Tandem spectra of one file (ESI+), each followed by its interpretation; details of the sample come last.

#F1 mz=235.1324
strong (>30%): 235.1320 [C14H19O3+ (precursor)]
medium (5-30%): 110.0596 111.0531 151.0383 [C8H7O3+] 175.1476 217.0852 217.1214 [C14H17O2+] 217.1580
weak (<5%): 95.0849 [C7H11+] 107.0849 [C8H11+] 119.0847 [C9H11+] 121.1007 [C9H13+] 123.0798 [C8H11O+] 133.1012 [C10H13+] 135.0796 [C9H11O+] 135.1167 [C10H15+] 137.0960 [C9H13O+] 147.1166 [C11H15+] 151.0749 [C9H11O2+] 157.1006 [C12H13+] 159.1158 [C12H15+] 161.0960 [C11H13O+] 161.1321 [C12H17+] 165.0901 [C10H13O2+] 175.1111 [C12H15O+] 177.0904 [C11H13O2+] 177.1269 [C12H17O+] 179.1058 [C11H15O2+] 189.0898 [C12H13O2+] 189.1264 [C13H17O+] 189.1632 193.1227 [C12H17O2+] 193.1576 199.1474 207.0801 207.1371 [C13H19O2+]
Interpretation: The ion is C14H19O3+. RT = 7.0 min

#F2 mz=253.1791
strong (>30%): 211.1676 235.1682 [C15H23O2+] 253.1777 [C15H25O3+ (precursor)]
medium (5-30%): 81.0693 [C6H9+] 95.0849 [C7H11+] 107.0847 [C8H11+] 109.1009 [C8H13+] 119.0846 [C9H11+] 121.1006 [C9H13+] 123.0801 [C8H11O+] 127.0743 [C7H11O2+] 135.1162 [C10H15+] 137.0955 [C9H13O+] 141.0900 [C8H13O2+] 147.1163 [C11H15+] 149.1309 151.0740 [C9H11O2+] 151.1102 155.0843 [C12H11+] 159.1160 [C12H15+] 175.1104 [C12H15O+] 179.1054 [C11H15O2+] 183.1163 [C14H15+] 189.1635 [C14H21+] 193.1579 [C13H21O+] 197.1309 207.1740 [C14H23O+] 211.1117 211.1465 217.1581 [C15H21O+] 225.0899 225.1269 225.1833 235.1102 235.1303 238.0972
Interpretation: C15H25O3+; most likely C15H24O3 as [M+H]+. No structure assigned. RT = 8.4 min

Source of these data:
Source given for the study: environmental samples
MS platform: LTQ Orbitrap Elite
Study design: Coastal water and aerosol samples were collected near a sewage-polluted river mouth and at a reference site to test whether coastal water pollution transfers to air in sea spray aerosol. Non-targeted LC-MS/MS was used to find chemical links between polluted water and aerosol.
Run details: material: sea spray aerosol on filter
Study: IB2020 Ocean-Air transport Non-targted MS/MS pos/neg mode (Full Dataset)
